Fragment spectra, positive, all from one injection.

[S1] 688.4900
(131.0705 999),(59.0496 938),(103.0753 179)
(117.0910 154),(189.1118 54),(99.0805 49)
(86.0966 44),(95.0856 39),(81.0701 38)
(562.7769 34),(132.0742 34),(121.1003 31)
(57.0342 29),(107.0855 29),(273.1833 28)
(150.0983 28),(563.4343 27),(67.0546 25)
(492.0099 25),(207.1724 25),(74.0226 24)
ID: Likely formula C33H66O13 ([M+NH4]+, ion C33H70NO13+). Retention 4.9 min.
Structure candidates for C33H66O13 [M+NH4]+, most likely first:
10% CC(O)COC(C)COC(C)COC(C)COC(C)COC(C)COC(C)COC(C)COC(C)COC(C)COC(C)C(=O)O (in silico)
8% CC(O)COC(C)COC(C)COC(C)COC(C)COC(C)COC(C)COC(C)COC(C)COC(C)COCCC(=O)O
82% something else
Fragment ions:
59.0496 C3H7O+
99.0805 C6H11O+
103.0753 C5H11O2+
117.0910 C6H13O2+
131.0705 C6H11O3+
189.1118 C9H17O4+

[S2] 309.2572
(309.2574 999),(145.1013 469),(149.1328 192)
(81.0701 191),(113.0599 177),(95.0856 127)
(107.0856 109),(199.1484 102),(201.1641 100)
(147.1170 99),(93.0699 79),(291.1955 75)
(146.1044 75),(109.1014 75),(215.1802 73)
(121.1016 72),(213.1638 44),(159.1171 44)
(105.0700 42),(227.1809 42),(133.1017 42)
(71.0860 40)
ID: The ion is C23H33+. May be an in-source fragment. Retention 4.7 min.
Fragment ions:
71.0860 C5H11+
81.0701 C6H9+
93.0699 C7H9+
95.0856 C7H11+
105.0700 C8H9+
107.0856 C8H11+
109.1014 C8H13+
121.1016 C9H13+ (C14H20 lost)
133.1017 C10H13+ (C13H20 lost)
145.1013 C11H13+ (C12H20 lost)
147.1170 C11H15+ (C12H18 lost)
149.1328 C11H17+ (C12H16 lost)
159.1171 C12H15+ (C11H18 lost)
199.1484 C15H19+ (C8H14 lost)
201.1641 C15H21+ (C8H12 lost)
213.1638 C16H21+ (C7H12 lost)
215.1802 C16H23+ (C7H10 lost)
227.1809 C17H23+ (C6H10 lost)
309.2574 precursor

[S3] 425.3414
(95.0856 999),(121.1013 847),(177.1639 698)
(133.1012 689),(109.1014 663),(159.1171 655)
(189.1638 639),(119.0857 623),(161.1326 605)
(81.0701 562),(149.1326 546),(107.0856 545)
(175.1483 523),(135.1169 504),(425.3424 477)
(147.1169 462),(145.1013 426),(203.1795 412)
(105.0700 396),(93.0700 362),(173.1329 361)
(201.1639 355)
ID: Level 3: related to the [M+H]+ ion of a known compound, CC(=CCCC(C)C1CCC2(C)C3=CCC4C(C)(C)C(=O)CCC4(C)C3CCC12C)C(=O)O, with -CH2O (-30.0106 Da). That gives C29H44O2 ([M+H]+). The link is tentative. Retention 4.9 min.
Fragment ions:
81.0701 C6H9+
93.0700 C7H9+
95.0856 C7H11+
105.0700 C8H9+
107.0856 C8H11+
109.1014 C8H13+
119.0857 C9H11+
121.1013 C9H13+
133.1012 C10H13+
135.1169 C10H15+
145.1013 C11H13+
147.1169 C11H15+
149.1326 C11H17+
159.1171 C12H15+
161.1326 C12H17+
173.1329 C13H17+
175.1483 C13H19+
177.1639 C13H21+
189.1638 C14H21+
201.1639 C15H21+
203.1795 C15H23+
425.3424 precursor

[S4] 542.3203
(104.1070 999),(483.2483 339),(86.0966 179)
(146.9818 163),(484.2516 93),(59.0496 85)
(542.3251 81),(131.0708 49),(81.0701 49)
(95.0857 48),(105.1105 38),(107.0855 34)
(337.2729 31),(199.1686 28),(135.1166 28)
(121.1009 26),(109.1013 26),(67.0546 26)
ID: Likely formula C26H50NO7P ([M+Na]+, ion C26H50NNaO7P+). Retention 5.1 min.
Fragment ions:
59.0496 C3H7O+
81.0701 C6H9+
86.0966 C5H12N+
95.0857 C7H11+
104.1070 C5H14NO+
131.0708 C6H11O3+
146.9818 C2H5NaO4P+
483.2483 C23H41NaO7P+ (C3H9N lost)
542.3251 precursor

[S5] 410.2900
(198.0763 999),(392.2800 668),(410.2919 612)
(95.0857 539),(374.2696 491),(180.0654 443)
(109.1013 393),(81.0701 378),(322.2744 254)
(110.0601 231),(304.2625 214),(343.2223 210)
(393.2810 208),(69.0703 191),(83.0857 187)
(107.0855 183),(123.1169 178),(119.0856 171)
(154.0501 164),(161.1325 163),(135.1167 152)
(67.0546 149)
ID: The ion is C23H40NO5+. Retention 5.2 min.
Fragment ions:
67.0546 C5H7+
69.0703 C5H9+
81.0701 C6H9+
83.0857 C6H11+
95.0857 C7H11+
107.0855 C8H11+
109.1013 C8H13+
110.0601 C6H8NO+
119.0856 C9H11+
123.1169 C9H15+
135.1167 C10H15+
154.0501 C7H8NO3+
161.1325 C12H17+
180.0654 C9H10NO3+
198.0763 C9H12NO4+
304.2625 C20H34NO+ (C3H6O4 lost)
322.2744 C20H36NO2+ (C3H4O3 lost)
374.2696 C23H36NO3+ (2 H2O lost)
392.2800 C23H38NO4+ (H2O lost)
410.2919 precursor

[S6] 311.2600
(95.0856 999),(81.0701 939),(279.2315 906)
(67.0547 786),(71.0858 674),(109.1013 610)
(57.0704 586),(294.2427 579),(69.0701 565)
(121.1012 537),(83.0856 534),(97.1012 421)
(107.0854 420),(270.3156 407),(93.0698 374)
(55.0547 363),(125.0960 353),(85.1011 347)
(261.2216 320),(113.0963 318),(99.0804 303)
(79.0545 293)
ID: The ion is C19H35O3+. Class: Fatty Acyls. Retention 5.3 min.
Fragment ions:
55.0547 C4H7+
57.0704 C4H9+
67.0547 C5H7+
69.0701 C5H9+
71.0858 C5H11+
79.0545 C6H7+
81.0701 C6H9+
83.0856 C6H11+
85.1011 C6H13+
93.0698 C7H9+
95.0856 C7H11+
97.1012 C7H13+
99.0804 C6H11O+
107.0854 C8H11+
109.1013 C8H13+
113.0963 C7H13O+ (C12H22O2 lost)
121.1012 C9H13+ (C10H22O3 lost)
125.0960 C8H13O+ (C11H22O2 lost)
261.2216 C18H29O+ (CH6O2 lost)
279.2315 C18H31O2+ (CH4O lost)

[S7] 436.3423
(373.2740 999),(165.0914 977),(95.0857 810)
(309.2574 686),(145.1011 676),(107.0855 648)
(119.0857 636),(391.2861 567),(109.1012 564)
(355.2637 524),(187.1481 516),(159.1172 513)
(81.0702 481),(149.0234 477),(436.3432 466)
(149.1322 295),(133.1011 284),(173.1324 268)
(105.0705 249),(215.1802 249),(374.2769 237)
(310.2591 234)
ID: The ion is C26H46NO4+. Retention 4.7 min.
Fragment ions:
81.0702 C6H9+
95.0857 C7H11+
105.0705 C8H9+
107.0855 C8H11+
109.1012 C8H13+
119.0857 C9H11+
133.1011 C10H13+
145.1011 C11H13+
149.0234 C8H5O3+
149.1322 C11H17+
159.1172 C12H15+
165.0914 C10H13O2+
173.1324 C13H17+
187.1481 C14H19+
215.1802 C16H23+
309.2574 C23H33+ (C3H13NO4 lost)
355.2637 C24H35O2+ (C2H11NO2 lost)
373.2740 C24H37O3+ (C2H9NO lost)
391.2861 C24H39O4+ (C2H7N lost)
436.3432 precursor

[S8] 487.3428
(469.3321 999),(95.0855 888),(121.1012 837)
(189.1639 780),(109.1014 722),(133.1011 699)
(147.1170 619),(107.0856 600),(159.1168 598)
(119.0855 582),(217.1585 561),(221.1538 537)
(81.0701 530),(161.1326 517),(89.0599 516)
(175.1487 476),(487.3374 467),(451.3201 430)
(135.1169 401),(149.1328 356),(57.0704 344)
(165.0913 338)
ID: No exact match. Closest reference: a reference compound, CC(=CCCC(CO)C1CCC2(C)C3=C(CCC12C)C1(C)CCC(=O)C(C)(C)C1CC3)C(=O)O ([M+H]+ 471.3469), shifted by +15.9949 (+O). Ion C30H47O5+, neutral C30H46O5. The link is tentative. Retention 5.3 min.
Fragment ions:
81.0701 C6H9+
95.0855 C7H11+
107.0856 C8H11+
109.1014 C8H13+
119.0855 C9H11+
121.1012 C9H13+
133.1011 C10H13+
135.1169 C10H15+
147.1170 C11H15+
149.1328 C11H17+
159.1168 C12H15+
161.1326 C12H17+
165.0913 C10H13O2+
175.1487 C13H19+
189.1639 C14H21+
217.1585 C15H21O+
221.1538 C14H21O2+
451.3201 C30H43O3+ (2 H2O lost)
469.3321 C30H45O4+ (H2O lost)
487.3374 precursor

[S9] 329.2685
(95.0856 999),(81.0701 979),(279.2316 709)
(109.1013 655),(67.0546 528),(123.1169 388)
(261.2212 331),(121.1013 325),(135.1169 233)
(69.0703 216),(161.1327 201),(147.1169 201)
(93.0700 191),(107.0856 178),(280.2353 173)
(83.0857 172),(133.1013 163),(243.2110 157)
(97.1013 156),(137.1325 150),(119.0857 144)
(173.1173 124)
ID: Likely formula C19H36O4 ([M+H]+, ion C19H37O4+). Retention 5.2 min.
Fragment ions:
67.0546 C5H7+
69.0703 C5H9+
81.0701 C6H9+
83.0857 C6H11+
93.0700 C7H9+
95.0856 C7H11+
97.1013 C7H13+
107.0856 C8H11+
109.1013 C8H13+
119.0857 C9H11+
121.1013 C9H13+
123.1169 C9H15+
133.1013 C10H13+ (C9H24O4 lost)
135.1169 C10H15+ (C9H22O4 lost)
137.1325 C10H17+ (C9H20O4 lost)
147.1169 C11H15+ (C8H22O4 lost)
161.1327 C12H17+ (C7H20O4 lost)
173.1173 C9H17O3+ (C10H20O lost)
243.2110 C18H27+ (CH10O4 lost)
261.2212 C18H29O+ (CH8O3 lost)
279.2316 C18H31O2+ (CH6O2 lost)

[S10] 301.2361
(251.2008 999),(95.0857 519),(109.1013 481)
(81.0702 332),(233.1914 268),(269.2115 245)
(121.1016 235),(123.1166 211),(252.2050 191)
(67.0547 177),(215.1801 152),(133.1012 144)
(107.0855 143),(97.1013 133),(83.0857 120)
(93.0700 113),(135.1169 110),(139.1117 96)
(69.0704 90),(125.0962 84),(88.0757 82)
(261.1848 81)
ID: Likely formula C17H32O4 ([M+H]+, ion C17H33O4+). Class: Fatty Acyls. Retention 4.8 min.
Structure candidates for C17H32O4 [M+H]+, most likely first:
49% methyl 16-hydroxy-9-oxohexadecanoate, COC(=O)CCCCCCCC(=O)CCCCCCCO
5% methyl 16-hydroxy-8-oxohexadecanoate, COC(=O)CCCCCCC(=O)CCCCCCCCO
46% something else
Fragment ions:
67.0547 C5H7+
69.0704 C5H9+
81.0702 C6H9+
83.0857 C6H11+
93.0700 C7H9+
95.0857 C7H11+
97.1013 C7H13+
107.0855 C8H11+ (C9H22O4 lost)
109.1013 C8H13+ (C9H20O4 lost)
121.1016 C9H13+ (C8H20O4 lost)
123.1166 C9H15+ (C8H18O4 lost)
125.0962 C8H13O+ (C9H20O3 lost)
133.1012 C10H13+ (C7H20O4 lost)
135.1169 C10H15+ (C7H18O4 lost)
139.1117 C9H15O+ (C8H18O3 lost)
215.1801 C16H23+ (CH10O4 lost)
233.1914 C16H25O+ (CH8O3 lost)
251.2008 C16H27O2+ (CH6O2 lost)
269.2115 C16H29O3+ (CH4O lost)

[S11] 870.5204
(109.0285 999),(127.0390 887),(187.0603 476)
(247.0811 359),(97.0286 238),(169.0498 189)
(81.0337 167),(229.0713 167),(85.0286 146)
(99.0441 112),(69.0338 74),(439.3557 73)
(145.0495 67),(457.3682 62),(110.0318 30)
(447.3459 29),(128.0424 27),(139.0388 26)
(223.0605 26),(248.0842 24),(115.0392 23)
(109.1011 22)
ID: Likely formula C45H72O15 ([M+NH4]+, ion C45H76NO15+). Class: Prenol lipids. Retention 4.8 min.
Fragment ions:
69.0338 C4H5O+
81.0337 C5H5O+
85.0286 C4H5O2+
97.0286 C5H5O2+
99.0441 C5H7O2+
109.0285 C6H5O2+
127.0390 C6H7O3+
145.0495 C6H9O4+
169.0498 C8H9O4+
187.0603 C8H11O5+
229.0713 C10H13O6+
247.0811 C10H15O7+
439.3557 C30H47O2+
457.3682 C30H49O3+

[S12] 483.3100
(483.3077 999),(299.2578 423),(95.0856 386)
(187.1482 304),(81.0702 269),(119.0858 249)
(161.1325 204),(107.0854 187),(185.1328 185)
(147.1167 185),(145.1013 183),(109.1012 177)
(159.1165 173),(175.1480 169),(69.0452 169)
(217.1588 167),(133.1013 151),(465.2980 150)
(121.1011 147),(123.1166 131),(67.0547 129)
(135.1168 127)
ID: The ion is C30H43O5+. This ion alone may not settle the call. Retention 4.9 min.
Fragment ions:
67.0547 C5H7+
81.0702 C6H9+
95.0856 C7H11+
107.0854 C8H11+
109.1012 C8H13+
119.0858 C9H11+
121.1011 C9H13+
123.1166 C9H15+
133.1013 C10H13+
135.1168 C10H15+
145.1013 C11H13+
147.1167 C11H15+
159.1165 C12H15+
161.1325 C12H17+
175.1480 C13H19+
185.1328 C14H17+
187.1482 C14H19+
217.1588 C15H21O+
299.2578 C18H35O3+ (C12H8O2 lost)
465.2980 C30H41O4+ (H2O lost)
483.3077 precursor

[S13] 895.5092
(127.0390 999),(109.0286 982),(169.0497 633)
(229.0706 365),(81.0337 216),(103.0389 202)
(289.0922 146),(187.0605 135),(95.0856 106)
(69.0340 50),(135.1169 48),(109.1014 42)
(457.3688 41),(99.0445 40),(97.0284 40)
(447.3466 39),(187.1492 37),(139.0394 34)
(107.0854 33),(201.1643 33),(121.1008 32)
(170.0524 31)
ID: The ion is C47H75O16+. Retention 5.0 min.
Fragment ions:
69.0340 C4H5O+
81.0337 C5H5O+
95.0856 C7H11+
99.0445 C5H7O2+
103.0389 C4H7O3+
109.0286 C6H5O2+
109.1014 C8H13+
127.0390 C6H7O3+
135.1169 C10H15+
169.0497 C8H9O4+
187.0605 C8H11O5+
229.0706 C10H13O6+
289.0922 C12H17O8+
457.3688 C30H49O3+

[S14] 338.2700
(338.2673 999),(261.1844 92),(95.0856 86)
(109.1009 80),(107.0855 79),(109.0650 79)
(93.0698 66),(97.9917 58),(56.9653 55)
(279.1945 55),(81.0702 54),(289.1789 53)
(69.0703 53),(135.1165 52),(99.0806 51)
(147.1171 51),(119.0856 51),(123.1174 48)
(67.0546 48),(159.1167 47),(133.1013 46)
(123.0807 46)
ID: The ion is C20H36NO3+. Retention 4.8 min.
Fragment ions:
67.0546 C5H7+
69.0703 C5H9+
81.0702 C6H9+
93.0698 C7H9+
95.0856 C7H11+
99.0806 C6H11O+
107.0855 C8H11+
109.0650 C7H9O+
109.1009 C8H13+
119.0856 C9H11+
123.0807 C8H11O+
123.1174 C9H15+
133.1013 C10H13+
135.1165 C10H15+
147.1171 C11H15+ (C9H21NO3 lost)
159.1167 C12H15+ (C8H21NO3 lost)
261.1844 C17H25O2+ (C3H11NO lost)
279.1945 C17H27O3+ (C3H9N lost)
338.2673 precursor

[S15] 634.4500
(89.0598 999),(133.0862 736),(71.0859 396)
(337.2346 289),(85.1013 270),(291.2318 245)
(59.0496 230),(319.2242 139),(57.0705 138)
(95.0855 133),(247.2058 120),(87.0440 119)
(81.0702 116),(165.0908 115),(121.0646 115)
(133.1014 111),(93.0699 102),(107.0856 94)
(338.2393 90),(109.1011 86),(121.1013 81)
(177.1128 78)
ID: The ion is C33H64NO10+. Retention 5.4 min.
Fragment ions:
57.0705 C4H9+
59.0496 C3H7O+
71.0859 C5H11+
81.0702 C6H9+
85.1013 C6H13+
87.0440 C4H7O2+
89.0598 C4H9O2+
93.0699 C7H9+
95.0855 C7H11+
107.0856 C8H11+
109.1011 C8H13+
121.0646 C8H9O+
121.1013 C9H13+
133.0862 C6H13O3+
133.1014 C10H13+
165.0908 C10H13O2+
177.1128 C8H17O4+
247.2058 C17H27O+
291.2318 C19H31O2+

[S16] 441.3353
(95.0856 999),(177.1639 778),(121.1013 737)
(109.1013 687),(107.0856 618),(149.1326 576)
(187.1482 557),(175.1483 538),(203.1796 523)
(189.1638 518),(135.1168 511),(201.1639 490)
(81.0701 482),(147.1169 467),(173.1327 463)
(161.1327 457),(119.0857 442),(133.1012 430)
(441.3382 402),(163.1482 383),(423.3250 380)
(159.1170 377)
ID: The ion is C29H45O3+. Retention 5.0 min.
Fragment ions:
81.0701 C6H9+
95.0856 C7H11+
107.0856 C8H11+
109.1013 C8H13+
119.0857 C9H11+
121.1013 C9H13+
133.1012 C10H13+
135.1168 C10H15+
147.1169 C11H15+
149.1326 C11H17+
159.1170 C12H15+
161.1327 C12H17+
163.1482 C12H19+
173.1327 C13H17+
175.1483 C13H19+
177.1639 C13H21+
187.1482 C14H19+
189.1638 C14H21+
201.1639 C15H21+
203.1796 C15H23+
423.3250 C29H43O2+ (H2O lost)
441.3382 precursor

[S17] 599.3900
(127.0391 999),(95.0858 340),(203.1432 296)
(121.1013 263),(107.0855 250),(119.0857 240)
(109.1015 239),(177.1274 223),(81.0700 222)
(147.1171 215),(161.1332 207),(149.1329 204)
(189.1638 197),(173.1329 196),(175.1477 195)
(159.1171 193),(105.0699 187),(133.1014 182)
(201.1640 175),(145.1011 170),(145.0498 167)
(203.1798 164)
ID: Likely formula C36H54O7 ([M+H]+, ion C36H55O7+). Retention 5.2 min.
Fragment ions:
81.0700 C6H9+
95.0858 C7H11+
105.0699 C8H9+
107.0855 C8H11+
109.1015 C8H13+
119.0857 C9H11+
121.1013 C9H13+
127.0391 C6H7O3+
133.1014 C10H13+
145.0498 C6H9O4+
145.1011 C11H13+
147.1171 C11H15+
149.1329 C11H17+
159.1171 C12H15+
161.1332 C12H17+
173.1329 C13H17+
175.1477 C13H19+
177.1274 C12H17O+
189.1638 C14H21+
201.1640 C15H21+
203.1432 C14H19O+
203.1798 C15H23+

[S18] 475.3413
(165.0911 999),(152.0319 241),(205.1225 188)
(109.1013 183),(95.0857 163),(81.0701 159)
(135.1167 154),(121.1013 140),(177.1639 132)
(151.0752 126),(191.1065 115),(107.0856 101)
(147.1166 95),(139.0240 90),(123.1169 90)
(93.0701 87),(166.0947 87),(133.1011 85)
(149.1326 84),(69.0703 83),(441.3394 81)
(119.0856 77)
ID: The ion is C29H47O5+. Class: Prenol lipids. Retention 5.3 min.
Fragment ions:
69.0703 C5H9+
81.0701 C6H9+
93.0701 C7H9+
95.0857 C7H11+
107.0856 C8H11+
109.1013 C8H13+
119.0856 C9H11+
121.1013 C9H13+
123.1169 C9H15+
133.1011 C10H13+
135.1167 C10H15+
147.1166 C11H15+
149.1326 C11H17+
151.0752 C9H11O2+
165.0911 C10H13O2+
177.1639 C13H21+
191.1065 C12H15O2+
205.1225 C13H17O2+

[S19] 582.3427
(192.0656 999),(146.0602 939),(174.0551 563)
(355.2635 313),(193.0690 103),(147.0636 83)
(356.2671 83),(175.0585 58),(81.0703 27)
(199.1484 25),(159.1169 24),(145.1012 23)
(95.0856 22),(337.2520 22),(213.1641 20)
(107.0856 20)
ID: Likely formula C34H47NO7 ([M+H]+, ion C34H48NO7+). Class: Steroids and steroid derivatives. Retention 5.0 min.
Structure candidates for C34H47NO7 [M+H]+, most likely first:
17% CC(CCC(=O)O)C1CCC2C3C(O)CC4CC(OC(=O)CC5C(=O)Nc6ccccc65)CCC4(C)C3CC(O)C12C (in silico)
83% something else
Fragment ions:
146.0602 C9H8NO+
174.0551 C10H8NO2+
192.0656 C10H10NO3+
355.2635 C24H35O2+

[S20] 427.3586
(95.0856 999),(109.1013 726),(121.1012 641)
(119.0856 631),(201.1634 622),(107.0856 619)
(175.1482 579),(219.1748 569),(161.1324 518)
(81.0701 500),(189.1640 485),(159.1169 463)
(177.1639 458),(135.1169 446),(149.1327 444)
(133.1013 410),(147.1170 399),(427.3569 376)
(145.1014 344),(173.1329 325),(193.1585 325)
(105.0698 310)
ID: The ion is C29H47O2+. Class: Prenol lipids. Retention 5.1 min.
Fragment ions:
81.0701 C6H9+
95.0856 C7H11+
105.0698 C8H9+
107.0856 C8H11+
109.1013 C8H13+
119.0856 C9H11+
121.1012 C9H13+
133.1013 C10H13+
135.1169 C10H15+
145.1014 C11H13+
147.1170 C11H15+
149.1327 C11H17+
159.1169 C12H15+
161.1324 C12H17+
173.1329 C13H17+
175.1482 C13H19+
177.1639 C13H21+
189.1640 C14H21+
193.1585 C13H21O+
201.1634 C15H21+
219.1748 C15H23O+
427.3569 precursor

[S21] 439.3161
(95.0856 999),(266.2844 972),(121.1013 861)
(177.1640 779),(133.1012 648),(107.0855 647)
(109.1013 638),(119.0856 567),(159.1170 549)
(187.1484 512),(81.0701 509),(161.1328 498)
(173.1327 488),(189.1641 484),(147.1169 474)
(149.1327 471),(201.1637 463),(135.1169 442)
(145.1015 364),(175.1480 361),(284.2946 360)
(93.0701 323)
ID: Formula only (level 4): ion C24H43N2O5+; adduct uncertain. Retention 5.2 min.
Fragment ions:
81.0701 C6H9+
93.0701 C7H9+
95.0856 C7H11+
107.0855 C8H11+
109.1013 C8H13+
119.0856 C9H11+
121.1013 C9H13+
133.1012 C10H13+
135.1169 C10H15+
145.1015 C11H13+
147.1169 C11H15+
149.1327 C11H17+
159.1170 C12H15+
161.1328 C12H17+
173.1327 C13H17+
175.1480 C13H19+
177.1640 C13H21+
187.1484 C14H19+
189.1641 C14H21+
201.1637 C15H21+
266.2844 C18H36N+ (C6H7NO5 lost)
284.2946 C18H38NO+ (C6H5NO4 lost)

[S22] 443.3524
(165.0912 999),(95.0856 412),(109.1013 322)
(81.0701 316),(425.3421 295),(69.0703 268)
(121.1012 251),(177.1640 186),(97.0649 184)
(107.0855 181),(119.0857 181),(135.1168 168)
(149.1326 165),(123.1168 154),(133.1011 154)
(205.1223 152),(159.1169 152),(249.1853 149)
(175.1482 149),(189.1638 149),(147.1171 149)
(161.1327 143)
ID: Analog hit: 24(S)-hydroxycholesterol | CC(C)C(O)CCC(C)C1CCC2C3CC=C4CC(O)CCC4(C)C3CCC12C | [M+H-H2O]+ | delta +58.0055 | +C2H2O2. That gives C29H47O3+. Treat the relationship as a lead only. Retention 5.2 min.
Fragment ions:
69.0703 C5H9+
81.0701 C6H9+
95.0856 C7H11+
107.0855 C8H11+
109.1013 C8H13+
119.0857 C9H11+
121.1012 C9H13+
123.1168 C9H15+
133.1011 C10H13+
135.1168 C10H15+
147.1171 C11H15+
149.1326 C11H17+
159.1169 C12H15+
161.1327 C12H17+
165.0912 C10H13O2+
175.1482 C13H19+
177.1640 C13H21+
189.1638 C14H21+
205.1223 C13H17O2+
249.1853 C16H25O2+ (C13H22O lost)
425.3421 C29H45O2+ (H2O lost)

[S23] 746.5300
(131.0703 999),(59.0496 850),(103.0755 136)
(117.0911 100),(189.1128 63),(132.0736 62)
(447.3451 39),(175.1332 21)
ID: Likely formula C36H72O14 ([M+NH4]+, ion C36H76NO14+). Class: Organooxygen compounds. Retention 5.0 min.
Structure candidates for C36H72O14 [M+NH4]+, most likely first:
16% CC(O)COC(C)COC(C)COC(C)COC(C)COC(C)COC(C)COC(C)COC(C)COC(C)COC(C)COCCC(=O)O
84% something else
Fragment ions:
59.0496 C3H7O+
103.0755 C5H11O2+
117.0911 C6H13O2+
131.0703 C6H11O3+
189.1128 C9H17O4+

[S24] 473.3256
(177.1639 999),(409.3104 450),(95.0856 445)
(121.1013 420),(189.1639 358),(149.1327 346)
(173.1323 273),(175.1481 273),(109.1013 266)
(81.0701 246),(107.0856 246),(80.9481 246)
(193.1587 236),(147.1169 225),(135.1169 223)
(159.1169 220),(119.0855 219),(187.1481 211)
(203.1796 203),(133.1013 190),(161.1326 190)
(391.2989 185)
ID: Level 3: related to the [M+H]+ ion of Platanic acid, CC(=O)C1CCC2(C(=O)O)CCC3(C)C(CCC4C5(C)CCC(O)C(C)(C)C5CCC43C)C12, with +O -H2 (+13.9793 Da). Formula C29H44O5, [M+H]+. Reads as CH2 oxidized to a carbonyl. Treat the relationship as a lead only. Retention 4.9 min.
Fragment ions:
81.0701 C6H9+
95.0856 C7H11+
107.0856 C8H11+
109.1013 C8H13+
119.0855 C9H11+
121.1013 C9H13+
133.1013 C10H13+
135.1169 C10H15+
147.1169 C11H15+
149.1327 C11H17+
159.1169 C12H15+
161.1326 C12H17+
173.1323 C13H17+
175.1481 C13H19+
177.1639 C13H21+
187.1481 C14H19+
189.1639 C14H21+
203.1796 C15H23+
391.2989 C28H39O+ (CH6O4 lost)
409.3104 C28H41O2+ (CH2O2 + H2O lost)

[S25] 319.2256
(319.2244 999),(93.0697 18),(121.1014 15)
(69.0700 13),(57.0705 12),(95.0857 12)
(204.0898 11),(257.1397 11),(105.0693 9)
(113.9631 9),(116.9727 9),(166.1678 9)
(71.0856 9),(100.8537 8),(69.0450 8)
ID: The ion is C18H32NaO3+. This ion alone may not settle the call. Retention 5.3 min.
Fragment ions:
57.0705 C4H9+
69.0700 C5H9+
71.0856 C5H11+
93.0697 C7H9+
95.0857 C7H11+
105.0693 C8H9+
121.1014 C9H13+ (C9H19NaO3 lost)
319.2244 precursor

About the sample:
Organism: Mus musculus
Acquired on: Q Exactive
Preparation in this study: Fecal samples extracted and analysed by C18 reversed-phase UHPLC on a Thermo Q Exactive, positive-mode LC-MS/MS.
Treatment: sleep disruption
Latitude and longitude as deposited: 42.06 N, 87.67 W
Method: C18 RP UHPLC, Q Exactive, positive mode
Strain: C57BL/6N
Medium: regular chow diet
Time: day 4 of sleep disruption
Material: feces
Title: ONR MouseStudy
